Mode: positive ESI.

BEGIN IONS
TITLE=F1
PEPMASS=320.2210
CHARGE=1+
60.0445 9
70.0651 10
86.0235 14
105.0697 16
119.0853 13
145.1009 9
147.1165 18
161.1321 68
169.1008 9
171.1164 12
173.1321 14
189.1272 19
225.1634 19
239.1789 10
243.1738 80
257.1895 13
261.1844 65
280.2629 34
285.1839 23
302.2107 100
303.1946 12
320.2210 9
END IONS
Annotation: Ion formula C19H30NO3+; adduct and structure open. Estimated probability 0.99. Observed at 5.7 min.
Peak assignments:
- 60.0445 = C2H6NO+
- 70.0651 = C4H8N+
- 86.0235 = C3H4NO2+
- 105.0697 = C8H9+
- 119.0853 = C9H11+
- 145.1009 = C11H13+
- 147.1165 = C11H15+
- 161.1321 = C12H17+
- 169.1008 = C13H13+
- 171.1164 = C13H15+
- 173.1321 = C13H17+
- 189.1272 = C13H17O+
- 225.1634 = C17H21+
- 239.1789 = C18H23+
- 243.1738 = C17H23O+
- 257.1895 = C18H25O+
- 261.1844 = C17H25O2+
- 285.1839 = C19H25O2+
- 302.2107 = C19H28NO2+
- 303.1946 = C19H27O3+
- 320.2210 = C19H30NO3+ precursor

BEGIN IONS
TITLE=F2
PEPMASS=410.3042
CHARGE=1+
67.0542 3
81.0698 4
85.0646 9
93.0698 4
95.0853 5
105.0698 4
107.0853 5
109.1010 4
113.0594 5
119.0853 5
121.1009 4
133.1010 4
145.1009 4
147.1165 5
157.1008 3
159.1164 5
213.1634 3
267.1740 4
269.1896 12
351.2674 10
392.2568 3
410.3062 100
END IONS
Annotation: Ion formula C27H40NO2+; adduct and structure open. Estimated probability 0.93. Observed at 5.7 min.
Peak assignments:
- 67.0542 = C5H7+
- 81.0698 = C6H9+
- 85.0646 = C5H9O+
- 93.0698 = C7H9+
- 95.0853 = C7H11+
- 105.0698 = C8H9+
- 107.0853 = C8H11+
- 109.1010 = C8H13+
- 113.0594 = C6H9O2+
- 119.0853 = C9H11+
- 133.1010 = C10H13+
- 145.1009 = C11H13+
- 147.1165 = C11H15+
- 157.1008 = C12H13+
- 159.1164 = C12H15+
- 213.1634 = C16H21+
- 267.1740 = C19H23O+
- 269.1896 = C19H25O+
- 351.2674 = C25H35O+
- 410.3062 = C27H40NO2+ precursor

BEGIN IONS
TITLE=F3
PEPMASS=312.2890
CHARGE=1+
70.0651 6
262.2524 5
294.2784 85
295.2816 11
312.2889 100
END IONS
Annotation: Ion C19H38NO2+, likely [M+H]+ of C19H37NO2; structure open. Estimated probability 0.82. Observed at 5.7 min.
Peak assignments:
- 70.0651 = C4H8N+
- 262.2524 = C18H32N+
- 294.2784 = C19H36NO+
- 312.2889 = C19H38NO2+ precursor

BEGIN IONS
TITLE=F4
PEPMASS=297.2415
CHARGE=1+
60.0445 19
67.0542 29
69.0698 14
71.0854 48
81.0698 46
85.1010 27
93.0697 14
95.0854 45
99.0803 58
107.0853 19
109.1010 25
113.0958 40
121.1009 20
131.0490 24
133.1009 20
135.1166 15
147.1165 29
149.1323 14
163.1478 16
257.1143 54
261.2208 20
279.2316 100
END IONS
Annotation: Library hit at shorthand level: FA 18:1;O2 | C18H34O4 | [M+H-H2O]+. Observed at 5.7 min.
Peak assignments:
- 67.0542 = C5H7+
- 69.0698 = C5H9+
- 71.0854 = C5H11+
- 81.0698 = C6H9+
- 85.1010 = C6H13+
- 93.0697 = C7H9+
- 95.0854 = C7H11+
- 99.0803 = C6H11O+
- 107.0853 = C8H11+
- 109.1010 = C8H13+
- 113.0958 = C7H13O+
- 133.1009 = C10H13+
- 135.1166 = C10H15+
- 147.1165 = C11H15+
- 149.1323 = C11H17+
- 163.1478 = C12H19+
- 261.2208 = C18H29O+
- 279.2316 = C18H31O2+

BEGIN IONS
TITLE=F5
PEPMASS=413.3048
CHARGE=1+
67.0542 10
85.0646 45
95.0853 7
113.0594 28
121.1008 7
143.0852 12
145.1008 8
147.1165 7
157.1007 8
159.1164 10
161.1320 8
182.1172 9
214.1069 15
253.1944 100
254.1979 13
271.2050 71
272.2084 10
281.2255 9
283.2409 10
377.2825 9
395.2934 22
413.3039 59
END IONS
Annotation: Ion formula C27H41O3+; adduct and structure open. Estimated probability 0.99. Observed at 5.7 min.
Peak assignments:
- 67.0542 = C5H7+
- 85.0646 = C5H9O+
- 95.0853 = C7H11+
- 113.0594 = C6H9O2+
- 143.0852 = C11H11+
- 145.1008 = C11H13+
- 147.1165 = C11H15+
- 157.1007 = C12H13+
- 159.1164 = C12H15+
- 161.1320 = C12H17+
- 253.1944 = C19H25+
- 271.2050 = C19H27O+
- 281.2255 = C21H29+
- 283.2409 = C21H31+
- 377.2825 = C27H37O+
- 395.2934 = C27H39O2+
- 413.3039 = C27H41O3+ precursor

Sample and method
Organism: Alternaria
Instrument: Q Exactive
Material: fungal culture extract
Extract: ethyl acetate
Time: 3 weeks
Method: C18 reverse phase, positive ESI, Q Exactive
Data set: Chemical and Genetic Fungal Diversity
